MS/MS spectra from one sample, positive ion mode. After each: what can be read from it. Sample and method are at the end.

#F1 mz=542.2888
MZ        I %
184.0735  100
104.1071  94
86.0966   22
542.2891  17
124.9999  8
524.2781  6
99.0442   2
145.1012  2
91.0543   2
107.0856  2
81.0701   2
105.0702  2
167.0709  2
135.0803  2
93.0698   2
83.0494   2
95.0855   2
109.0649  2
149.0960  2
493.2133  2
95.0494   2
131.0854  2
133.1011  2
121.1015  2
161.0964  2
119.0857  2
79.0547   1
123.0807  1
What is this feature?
Level 4: C27H45NO8P+. tR 7.9 min.
Annotated peaks: 542.2891 C27H45NO8P+ precursor; 524.2781 C27H43NO7P+ loss of H2O; 184.0735 C5H15NO4P+; 124.9999 C2H6O4P+; 104.1071 C5H14NO+; 86.0966 C5H12N+

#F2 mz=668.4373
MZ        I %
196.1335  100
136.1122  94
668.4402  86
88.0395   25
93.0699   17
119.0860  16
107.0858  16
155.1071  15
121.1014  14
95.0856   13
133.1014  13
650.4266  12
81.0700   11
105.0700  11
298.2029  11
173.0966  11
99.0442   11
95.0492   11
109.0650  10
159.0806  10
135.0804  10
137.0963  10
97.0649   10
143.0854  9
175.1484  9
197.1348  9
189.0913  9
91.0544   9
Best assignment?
Composition C36H62NO10+; not identified further. tR 7.8 min.
Annotated peaks: 668.4402 C36H62NO10+ precursor; 650.4266 C36H60NO9+ loss of H2O; 196.1335 C11H18NO2+; 189.0913 C12H13O2+; 175.1484 C13H19+; 173.0966 C12H13O+; 159.0806 C11H11O+; 155.1071 C9H15O2+; 143.0854 C11H11+; 137.0963 C9H13O+; 136.1122 C9H14N+; 135.0804 C9H11O+; 133.1014 C10H13+; 121.1014 C9H13+; 119.0860 C9H11+; 109.0650 C7H9O+; 107.0858 C8H11+; 105.0700 C8H9+; 99.0442 C5H7O2+; 97.0649 C6H9O+; 95.0856 C7H11+; 95.0492 C6H7O+; 93.0699 C7H9+; 91.0544 C7H7+; 88.0395 C3H6NO2+; 81.0700 C6H9+

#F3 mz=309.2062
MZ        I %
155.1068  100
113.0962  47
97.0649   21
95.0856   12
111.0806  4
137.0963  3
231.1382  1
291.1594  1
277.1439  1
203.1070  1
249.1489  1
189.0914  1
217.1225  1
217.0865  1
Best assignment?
Composition C18H29O4+; not identified further. Class: Organooxygen compounds. tR 7.8 min.
Annotated peaks: 155.1068 C9H15O2+; 113.0962 C7H13O+; 97.0649 C6H9O+; 95.0856 C7H11+

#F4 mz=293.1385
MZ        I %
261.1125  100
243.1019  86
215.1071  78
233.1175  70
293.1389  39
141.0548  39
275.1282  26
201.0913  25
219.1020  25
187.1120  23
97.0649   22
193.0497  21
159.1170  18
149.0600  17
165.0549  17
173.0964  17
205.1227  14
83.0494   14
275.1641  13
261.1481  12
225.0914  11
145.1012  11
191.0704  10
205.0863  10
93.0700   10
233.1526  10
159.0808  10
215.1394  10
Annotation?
Composition C16H21O5+; not identified further. tR 8.1 min.
Annotated peaks: 293.1389 C16H21O5+ precursor; 275.1282 C16H19O4+ loss of H2O; 261.1125 C15H17O4+ loss of CH4O; 243.1019 C15H15O3+ loss of CH6O2; 233.1175 C14H17O3+ loss of C2H4O2; 225.0914 C15H13O2+ loss of CH8O3; 219.1020 C13H15O3+ loss of C3H6O2; 215.1071 C14H15O2+ loss of C2H6O3; 205.1227 C13H17O2+ loss of C3H4O3; 205.0863 C12H13O3+ loss of C4H8O2; 201.0913 C13H13O2+ loss of C3H8O3; 193.0497 C10H9O4+; 191.0704 C11H11O3+; 187.1120 C13H15O+; 173.0964 C12H13O+; 165.0549 C9H9O3+; 159.1170 C12H15+; 159.0808 C11H11O+; 149.0600 C9H9O2+; 145.1012 C11H13+; 141.0548 C7H9O3+; 97.0649 C6H9O+; 93.0700 C7H9+; 83.0494 C5H7O+

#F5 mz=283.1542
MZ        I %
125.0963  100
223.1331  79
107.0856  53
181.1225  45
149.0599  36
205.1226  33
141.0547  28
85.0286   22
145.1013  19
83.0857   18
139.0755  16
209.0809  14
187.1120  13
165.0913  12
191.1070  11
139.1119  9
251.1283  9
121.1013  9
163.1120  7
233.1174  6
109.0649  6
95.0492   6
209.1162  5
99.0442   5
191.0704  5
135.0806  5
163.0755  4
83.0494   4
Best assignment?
Composition C15H23O5+; not identified further. tR 7.8 min.
Annotated peaks: 251.1283 C14H19O4+ loss of CH4O; 233.1174 C14H17O3+ loss of CH6O2; 223.1331 C13H19O3+ loss of C2H4O2; 209.0809 C11H13O4+ loss of C4H10O; 205.1226 C13H17O2+ loss of C2H6O3; 191.1070 C12H15O2+ loss of C3H8O3; 187.1120 C13H15O+ loss of C2H8O4; 181.1225 C11H17O2+; 165.0913 C10H13O2+; 163.1120 C11H15O+; 163.0755 C10H11O2+; 149.0599 C9H9O2+; 145.1013 C11H13+; 141.0547 C7H9O3+; 139.1119 C9H15O+; 139.0755 C8H11O2+; 135.0806 C9H11O+; 125.0963 C8H13O+; 121.1013 C9H13+; 109.0649 C7H9O+; 107.0856 C8H11+; 99.0442 C5H7O2+; 95.0492 C6H7O+; 85.0286 C4H5O2+; 83.0857 C6H11+; 83.0494 C5H7O+

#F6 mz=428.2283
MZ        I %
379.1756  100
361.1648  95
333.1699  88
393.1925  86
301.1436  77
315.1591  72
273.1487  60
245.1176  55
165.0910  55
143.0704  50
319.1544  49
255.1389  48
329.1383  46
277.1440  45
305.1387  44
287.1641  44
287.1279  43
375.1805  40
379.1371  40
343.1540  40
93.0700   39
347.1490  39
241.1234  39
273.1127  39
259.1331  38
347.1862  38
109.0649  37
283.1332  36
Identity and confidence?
Likely formula C21H30O8 ([M+NH4]+, ion C21H34NO8+). tR 8.1 min.
Annotated peaks: 379.1756 C20H27O7+ loss of CH7NO; 375.1805 C21H27O6+ loss of 2 H2O + NH3; 361.1648 C20H25O6+ loss of CH9NO2; 347.1862 C20H27O5+ loss of CH7NO3; 347.1490 C19H23O6+ loss of C2H11NO2; 343.1540 C20H23O5+ loss of CH11NO3; 333.1699 C19H25O5+ loss of C2H9NO3; 329.1383 C19H21O5+ loss of C2H13NO3; 319.1544 C18H23O5+; 315.1591 C19H23O4+; 301.1436 C18H21O4+; 287.1641 C18H23O3+; 283.1332 C18H19O3+; 277.1440 C16H21O4+; 165.0910 C10H13O2+; 143.0704 C7H11O3+; 109.0649 C7H9O+; 93.0700 C7H9+

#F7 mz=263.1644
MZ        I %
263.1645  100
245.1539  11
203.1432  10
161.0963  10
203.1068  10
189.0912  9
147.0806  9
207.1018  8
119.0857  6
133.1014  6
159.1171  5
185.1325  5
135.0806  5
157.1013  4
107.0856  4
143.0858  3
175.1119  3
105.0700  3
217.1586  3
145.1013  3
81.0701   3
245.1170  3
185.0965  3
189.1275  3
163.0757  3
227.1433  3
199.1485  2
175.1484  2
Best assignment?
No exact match. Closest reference: parthenolide, C=C1C(=O)OC2C1CCC(C)=CCCC1(C)OC21 ([M+H]+ 249.1485), shifted by +14.0157 (+CH2). Formula C16H22O3, [M+H]+. The formula is firmer than the structure. tR 8.1 min.
Annotated peaks: 263.1645 C16H23O3+ precursor; 245.1539 C16H21O2+ loss of H2O; 227.1433 C16H19O+ loss of 2 H2O; 217.1586 C15H21O+ loss of CH2O2; 203.1432 C14H19O+ loss of C2H4O2; 203.1068 C13H15O2+ loss of C3H8O; 199.1485 C15H19+ loss of CH2O2 + H2O; 189.1275 C13H17O+ loss of C3H6O2; 189.0912 C12H13O2+ loss of C4H10O; 185.1325 C14H17+ loss of C2H6O3; 185.0965 C13H13O+ loss of C3H10O2; 175.1484 C13H19+ loss of C3H4O3; 175.1119 C12H15O+ loss of C4H8O2; 161.0963 C11H13O+; 159.1171 C12H15+; 157.1013 C12H13+; 147.0806 C10H11O+; 145.1013 C11H13+; 143.0858 C11H11+; 135.0806 C9H11O+; 133.1014 C10H13+; 119.0857 C9H11+; 107.0856 C8H11+; 105.0700 C8H9+; 81.0701 C6H9+

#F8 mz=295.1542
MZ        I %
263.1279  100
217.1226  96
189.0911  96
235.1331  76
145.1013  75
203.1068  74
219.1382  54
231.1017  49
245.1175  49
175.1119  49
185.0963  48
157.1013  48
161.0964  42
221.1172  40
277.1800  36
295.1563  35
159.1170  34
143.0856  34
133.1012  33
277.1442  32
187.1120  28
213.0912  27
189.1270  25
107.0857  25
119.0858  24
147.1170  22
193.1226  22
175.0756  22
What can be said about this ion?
Composition C16H23O5+; not identified further. tR 7.9 min.
Annotated peaks: 295.1563 C16H23O5+ precursor; 277.1442 C16H21O4+ loss of H2O; 263.1279 C15H19O4+ loss of CH4O; 245.1175 C15H17O3+ loss of CH6O2; 235.1331 C14H19O3+ loss of C2H4O2; 231.1017 C14H15O3+ loss of C2H8O2; 221.1172 C13H17O3+ loss of C3H6O2; 219.1382 C14H19O2+ loss of C2H4O3; 217.1226 C14H17O2+ loss of C2H6O3; 213.0912 C14H13O2+ loss of C2H10O3; 203.1068 C13H15O2+ loss of C3H8O3; 193.1226 C12H17O2+; 189.1270 C13H17O+; 189.0911 C12H13O2+; 187.1120 C13H15O+; 185.0963 C13H13O+; 175.1119 C12H15O+; 175.0756 C11H11O2+; 161.0964 C11H13O+; 159.1170 C12H15+; 157.1013 C12H13+; 147.1170 C11H15+; 145.1013 C11H13+; 143.0856 C11H11+; 133.1012 C10H13+; 119.0858 C9H11+; 107.0857 C8H11+

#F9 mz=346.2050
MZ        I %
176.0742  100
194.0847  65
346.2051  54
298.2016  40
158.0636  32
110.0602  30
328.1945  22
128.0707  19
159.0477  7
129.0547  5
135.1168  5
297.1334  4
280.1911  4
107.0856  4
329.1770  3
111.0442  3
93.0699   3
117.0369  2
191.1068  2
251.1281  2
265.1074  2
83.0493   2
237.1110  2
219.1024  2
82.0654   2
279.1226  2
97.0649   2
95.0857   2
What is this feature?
Best ion formula, uncertain: C17H32NO4S+. tR 8.0 min.
Annotated peaks: 346.2051 C17H32NO4S+ precursor; 328.1945 C17H30NO3S+ loss of H2O; 298.2016 C16H28NO4+ loss of CH4S; 194.0847 C7H16NO3S+; 176.0742 C7H14NO2S+; 159.0477 C7H11O2S+; 158.0636 C7H12NOS+; 135.1168 C10H15+; 129.0547 C6H9O3+; 128.0707 C6H10NO2+; 110.0602 C6H8NO+

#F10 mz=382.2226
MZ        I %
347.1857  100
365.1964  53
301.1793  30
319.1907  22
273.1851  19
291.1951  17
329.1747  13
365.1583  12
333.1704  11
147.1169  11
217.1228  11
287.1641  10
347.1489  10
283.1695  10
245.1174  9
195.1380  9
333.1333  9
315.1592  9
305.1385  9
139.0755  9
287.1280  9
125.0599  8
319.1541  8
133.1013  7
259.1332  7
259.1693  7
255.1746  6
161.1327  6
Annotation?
Likely formula C20H28O6 ([M+NH4]+, ion C20H32NO6+). tR 7.9 min.
Annotated peaks: 365.1964 C20H29O6+ loss of NH3; 347.1857 C20H27O5+ loss of H2O + NH3; 333.1704 C19H25O5+ loss of CH7NO; 329.1747 C20H25O4+ loss of 2 H2O + NH3; 319.1907 C19H27O4+ loss of CH5NO2; 319.1541 C18H23O5+ loss of C2H9NO; 315.1592 C19H23O4+ loss of CH9NO2; 305.1385 C17H21O5+ loss of C3H11NO; 301.1793 C19H25O3+ loss of CH7NO3; 291.1951 C18H27O3+ loss of C2H5NO3; 287.1641 C18H23O3+ loss of C2H9NO3; 287.1280 C17H19O4+ loss of C3H13NO2; 283.1695 C19H23O2+ loss of CH9NO4; 273.1851 C18H25O2+; 259.1693 C17H23O2+; 255.1746 C18H23O+; 217.1228 C14H17O2+; 195.1380 C12H19O2+; 161.1327 C12H17+; 147.1169 C11H15+; 139.0755 C8H11O2+; 133.1013 C10H13+; 125.0599 C7H9O2+

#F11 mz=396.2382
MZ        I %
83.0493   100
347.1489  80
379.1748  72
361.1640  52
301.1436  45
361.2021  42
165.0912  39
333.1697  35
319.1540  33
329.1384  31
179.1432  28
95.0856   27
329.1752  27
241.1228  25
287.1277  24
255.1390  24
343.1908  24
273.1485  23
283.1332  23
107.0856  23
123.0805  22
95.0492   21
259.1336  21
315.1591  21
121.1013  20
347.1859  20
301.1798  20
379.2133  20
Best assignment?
Likely formula C21H30O6 ([M+NH4]+, ion C21H34NO6+). tR 8.0 min.
Annotated peaks: 361.2021 C21H29O5+ loss of H2O + NH3; 347.1859 C20H27O5+ loss of CH7NO; 343.1908 C21H27O4+ loss of 2 H2O + NH3; 333.1697 C19H25O5+ loss of C2H9NO; 329.1752 C20H25O4+ loss of CH9NO2; 319.1540 C18H23O5+ loss of C3H11NO; 315.1591 C19H23O4+ loss of C2H11NO2; 301.1798 C19H25O3+ loss of C2H9NO3; 301.1436 C18H21O4+ loss of C3H13NO2; 283.1332 C18H19O3+; 179.1432 C12H19O+; 165.0912 C10H13O2+; 123.0805 C8H11O+; 121.1013 C9H13+; 107.0856 C8H11+; 95.0856 C7H11+; 95.0492 C6H7O+; 83.0493 C5H7O+

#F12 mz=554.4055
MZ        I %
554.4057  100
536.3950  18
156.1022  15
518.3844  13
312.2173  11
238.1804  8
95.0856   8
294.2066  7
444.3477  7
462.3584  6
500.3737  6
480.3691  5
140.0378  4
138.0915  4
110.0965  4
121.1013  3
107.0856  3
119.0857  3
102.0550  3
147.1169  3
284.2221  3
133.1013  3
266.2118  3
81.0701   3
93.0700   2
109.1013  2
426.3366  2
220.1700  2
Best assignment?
Likely formula C31H55NO7 ([M+H]+, ion C31H56NO7+). tR 7.8 min.
Annotated peaks: 554.4057 C31H56NO7+ precursor; 536.3950 C31H54NO6+ loss of H2O; 518.3844 C31H52NO5+ loss of 2 H2O; 500.3737 C31H50NO4+ loss of 3 H2O; 480.3691 C28H50NO5+ loss of C3H6O2; 462.3584 C28H48NO4+ loss of C3H8O3; 444.3477 C28H46NO3+; 426.3366 C28H44NO2+; 312.2173 C17H30NO4+; 294.2066 C17H28NO3+; 284.2221 C16H30NO3+; 266.2118 C16H28NO2+; 238.1804 C14H24NO2+; 220.1700 C14H22NO+; 156.1022 C8H14NO2+; 147.1169 C11H15+; 138.0915 C8H12NO+; 133.1013 C10H13+; 121.1013 C9H13+; 119.0857 C9H11+; 110.0965 C7H12N+; 109.1013 C8H13+; 107.0856 C8H11+; 102.0550 C4H8NO2+; 95.0856 C7H11+; 93.0700 C7H9+; 81.0701 C6H9+

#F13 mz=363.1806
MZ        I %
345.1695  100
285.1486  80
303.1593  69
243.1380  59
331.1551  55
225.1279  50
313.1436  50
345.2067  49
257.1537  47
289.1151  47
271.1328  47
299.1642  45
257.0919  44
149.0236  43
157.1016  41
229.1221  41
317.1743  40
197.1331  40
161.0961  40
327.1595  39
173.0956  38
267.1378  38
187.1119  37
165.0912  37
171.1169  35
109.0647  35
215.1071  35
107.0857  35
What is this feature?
Unassigned. tR 8.0 min.

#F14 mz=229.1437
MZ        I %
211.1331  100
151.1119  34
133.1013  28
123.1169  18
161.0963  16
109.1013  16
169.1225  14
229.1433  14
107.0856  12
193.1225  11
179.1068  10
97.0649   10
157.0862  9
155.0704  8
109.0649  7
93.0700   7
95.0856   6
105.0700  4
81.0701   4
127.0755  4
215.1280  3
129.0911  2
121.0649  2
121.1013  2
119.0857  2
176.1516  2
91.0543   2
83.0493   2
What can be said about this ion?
Likely formula C12H20O4 ([M+H]+, ion C12H21O4+). tR 7.9 min.
Annotated peaks: 229.1433 C12H21O4+ precursor; 211.1331 C12H19O3+ loss of H2O; 193.1225 C12H17O2+ loss of 2 H2O; 179.1068 C11H15O2+ loss of CH6O2; 169.1225 C10H17O2+ loss of C2H4O2; 161.0963 C11H13O+ loss of CH8O3; 157.0862 C8H13O3+ loss of C4H8O; 155.0704 C8H11O3+ loss of C4H10O; 151.1119 C10H15O+ loss of C2H6O3; 133.1013 C10H13+ loss of C2H8O4; 123.1169 C9H15+; 109.1013 C8H13+; 109.0649 C7H9O+; 107.0856 C8H11+; 105.0700 C8H9+; 97.0649 C6H9O+; 95.0856 C7H11+; 93.0700 C7H9+

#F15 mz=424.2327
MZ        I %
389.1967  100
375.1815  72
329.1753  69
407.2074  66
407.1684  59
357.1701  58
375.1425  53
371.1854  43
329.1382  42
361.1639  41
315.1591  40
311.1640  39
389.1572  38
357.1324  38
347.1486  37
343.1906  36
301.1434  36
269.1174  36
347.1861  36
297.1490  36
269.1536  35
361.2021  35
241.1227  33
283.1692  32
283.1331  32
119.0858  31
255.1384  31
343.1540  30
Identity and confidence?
Likely formula C22H30O7 ([M+NH4]+, ion C22H34NO7+). tR 8.0 min.
Annotated peaks: 407.2074 C22H31O7+ loss of NH3; 389.1967 C22H29O6+ loss of H2O + NH3; 375.1815 C21H27O6+ loss of CH7NO; 371.1854 C22H27O5+ loss of 2 H2O + NH3; 361.2021 C21H29O5+ loss of CH5NO2; 361.1639 C20H25O6+ loss of C2H9NO; 357.1701 C21H25O5+ loss of CH9NO2; 347.1861 C20H27O5+ loss of C2H7NO2; 347.1486 C19H23O6+ loss of C3H11NO; 343.1906 C21H27O4+ loss of CH7NO3; 343.1540 C20H23O5+ loss of C2H11NO2; 329.1753 C20H25O4+ loss of C2H9NO3; 329.1382 C19H21O5+ loss of C3H13NO2; 315.1591 C19H23O4+; 311.1640 C20H23O3+; 297.1490 C19H21O3+; 283.1692 C19H23O2+; 119.0858 C9H11+

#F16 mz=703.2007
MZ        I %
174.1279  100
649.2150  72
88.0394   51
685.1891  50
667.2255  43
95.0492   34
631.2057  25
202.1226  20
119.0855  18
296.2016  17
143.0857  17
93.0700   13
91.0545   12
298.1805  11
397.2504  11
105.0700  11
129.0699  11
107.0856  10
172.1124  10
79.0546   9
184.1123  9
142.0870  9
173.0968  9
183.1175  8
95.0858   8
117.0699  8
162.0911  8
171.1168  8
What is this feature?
Formula C31H30ClF3N8O6 ([M+H]+), rings plus double bonds: 19. No structure assigned. tR 8.1 min.
Annotated peaks: 685.1891 C31H29ClF3N8O5+ loss of H2O; 667.2255 C31H30F3N8O6+ loss of HCl; 649.2150 C31H28F3N8O5+ loss of H3ClO; 631.2057 C30H31ClF3N6O4+ loss of CN2O2; 174.1279 C12H16N+; 162.0911 C10H12NO+; 142.0870 C7H12NO2+; 129.0699 C10H9+; 119.0855 C9H11+; 117.0699 C9H9+; 107.0856 C8H11+; 105.0700 C8H9+; 95.0858 C7H11+; 95.0492 C6H7O+; 93.0700 C7H9+; 88.0394 C3H6NO2+

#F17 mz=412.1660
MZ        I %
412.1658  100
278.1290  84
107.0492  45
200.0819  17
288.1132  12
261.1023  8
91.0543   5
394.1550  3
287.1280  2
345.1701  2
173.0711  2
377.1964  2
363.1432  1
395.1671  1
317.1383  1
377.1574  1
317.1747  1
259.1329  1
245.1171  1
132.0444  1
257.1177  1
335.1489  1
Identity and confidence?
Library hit: Coelenteramide; C25H21N3O3; [M+H]+; C(C(=O)Nc1ncc(-c2ccc(O)cc2)nc1Cc1ccccc1)c1ccc(O)cc1. Compound class: Benzenoids / Benzene and substituted derivatives. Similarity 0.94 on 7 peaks. tR 7.8 min.
Annotated peaks: 412.1658 C25H22N3O3+ precursor; 394.1550 C25H20N3O2+ loss of H2O; 288.1132 C18H14N3O+; 278.1290 C17H16N3O+; 261.1023 C17H13N2O+; 200.0819 C11H10N3O+; 107.0492 C7H7O+ hydroxybenzyl; 91.0543 C7H7+ benzyl/tropylium

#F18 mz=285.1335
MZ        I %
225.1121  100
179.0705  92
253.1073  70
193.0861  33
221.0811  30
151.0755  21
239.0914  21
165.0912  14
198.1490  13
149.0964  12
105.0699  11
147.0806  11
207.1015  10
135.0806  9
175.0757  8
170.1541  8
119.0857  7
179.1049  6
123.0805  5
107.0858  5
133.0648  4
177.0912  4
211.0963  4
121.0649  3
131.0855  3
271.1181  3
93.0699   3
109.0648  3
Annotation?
Likely formula C14H20O6 ([M+H]+, ion C14H21O6+). tR 8.0 min.
Annotated peaks: 253.1073 C13H17O5+ loss of CH4O; 239.0914 C12H15O5+ loss of C2H6O; 225.1121 C12H17O4+ loss of C2H4O2; 221.0811 C12H13O4+ loss of C2H8O2; 207.1015 C12H15O3+ loss of C2H6O3; 193.0861 C11H13O3+ loss of C3H8O3; 179.0705 C10H11O3+; 177.0912 C11H13O2+; 175.0757 C11H11O2+; 165.0912 C10H13O2+; 151.0755 C9H11O2+; 149.0964 C10H13O+; 147.0806 C10H11O+; 135.0806 C9H11O+; 133.0648 C9H9O+; 123.0805 C8H11O+; 119.0857 C9H11+; 107.0858 C8H11+; 105.0699 C8H9+

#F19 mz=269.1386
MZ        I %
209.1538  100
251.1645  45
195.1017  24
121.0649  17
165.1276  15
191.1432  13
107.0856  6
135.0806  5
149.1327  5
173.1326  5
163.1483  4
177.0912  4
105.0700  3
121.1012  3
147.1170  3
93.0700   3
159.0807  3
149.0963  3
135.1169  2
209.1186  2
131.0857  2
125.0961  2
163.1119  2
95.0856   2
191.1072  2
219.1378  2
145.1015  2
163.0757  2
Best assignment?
Likely formula C14H20O5 ([M+H]+, ion C14H21O5+). tR 8.1 min.
Annotated peaks: 195.1017 C11H15O3+ loss of C3H6O2; 191.1432 C13H19O+ loss of CH2O4; 173.1326 C13H17+ loss of CH4O5; 165.1276 C11H17O+; 149.1327 C11H17+; 135.0806 C9H11O+; 121.0649 C8H9O+; 107.0856 C8H11+

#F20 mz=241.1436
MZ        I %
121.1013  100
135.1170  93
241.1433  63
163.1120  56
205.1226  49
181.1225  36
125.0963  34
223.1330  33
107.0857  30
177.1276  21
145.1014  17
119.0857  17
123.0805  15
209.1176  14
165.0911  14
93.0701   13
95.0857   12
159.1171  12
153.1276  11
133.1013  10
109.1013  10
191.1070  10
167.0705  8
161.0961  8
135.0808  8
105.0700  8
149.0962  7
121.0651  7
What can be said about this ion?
Likely formula C13H20O4 ([M+H]+, ion C13H21O4+). tR 8.0 min.
Annotated peaks: 241.1433 C13H21O4+ precursor; 223.1330 C13H19O3+ loss of H2O; 209.1176 C12H17O3+ loss of CH4O; 205.1226 C13H17O2+ loss of 2 H2O; 191.1070 C12H15O2+ loss of CH6O2; 181.1225 C11H17O2+ loss of C2H4O2; 177.1276 C12H17O+ loss of CH2O2 + H2O; 167.0705 C9H11O3+ loss of C4H10O; 165.0911 C10H13O2+ loss of C3H8O2; 163.1120 C11H15O+ loss of C2H6O3; 161.0961 C11H13O+ loss of C2H8O3; 159.1171 C12H15+ loss of CH6O4; 153.1276 C10H17O+ loss of C3H4O3; 149.0962 C10H13O+ loss of C3H8O3; 145.1014 C11H13+ loss of C2H8O4; 135.1170 C10H15+; 135.0808 C9H11O+; 133.1013 C10H13+; 125.0963 C8H13O+; 123.0805 C8H11O+; 121.1013 C9H13+; 121.0651 C8H9O+; 119.0857 C9H11+; 109.1013 C8H13+; 107.0857 C8H11+; 105.0700 C8H9+; 95.0857 C7H11+; 93.0701 C7H9+

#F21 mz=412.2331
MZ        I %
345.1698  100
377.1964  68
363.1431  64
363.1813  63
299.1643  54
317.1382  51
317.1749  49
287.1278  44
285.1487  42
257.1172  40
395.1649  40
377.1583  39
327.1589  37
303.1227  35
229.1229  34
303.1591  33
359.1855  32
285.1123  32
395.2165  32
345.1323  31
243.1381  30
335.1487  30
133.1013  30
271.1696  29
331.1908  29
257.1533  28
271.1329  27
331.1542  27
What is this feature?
Likely formula C21H30O7 ([M+NH4]+, ion C21H34NO7+). tR 8.1 min.
Annotated peaks: 377.1964 C21H29O6+ loss of H2O + NH3; 363.1813 C20H27O6+ loss of CH7NO; 359.1855 C21H27O5+ loss of 2 H2O + NH3; 345.1698 C20H25O5+ loss of CH9NO2; 335.1487 C18H23O6+ loss of C3H11NO; 331.1908 C20H27O4+ loss of CH7NO3; 331.1542 C19H23O5+ loss of C2H11NO2; 327.1589 C20H23O4+ loss of CH11NO3; 317.1749 C19H25O4+ loss of C2H9NO3; 317.1382 C18H21O5+ loss of C3H13NO2; 303.1591 C18H23O4+; 299.1643 C19H23O3+; 285.1487 C18H21O3+; 271.1696 C18H23O2+; 133.1013 C10H13+

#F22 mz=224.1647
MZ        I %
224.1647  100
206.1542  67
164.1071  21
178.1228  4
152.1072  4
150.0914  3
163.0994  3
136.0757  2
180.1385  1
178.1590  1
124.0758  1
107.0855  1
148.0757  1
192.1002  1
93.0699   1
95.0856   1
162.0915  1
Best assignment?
Likely formula C13H21NO2 ([M+H]+, ion C13H22NO2+). tR 7.9 min.
Annotated peaks: 224.1647 C13H22NO2+ precursor; 206.1542 C13H20NO+ loss of H2O; 178.1228 C11H16NO+ loss of C2H6O; 164.1071 C10H14NO+ loss of C3H8O; 152.1072 C9H14NO+ loss of C4H8O; 150.0914 C9H12NO+ loss of C4H10O

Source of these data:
Source given for the study: Ocean Environmental Samples
MS platform: Q Exactive
Sample metadata: method: Q Exactive
Title: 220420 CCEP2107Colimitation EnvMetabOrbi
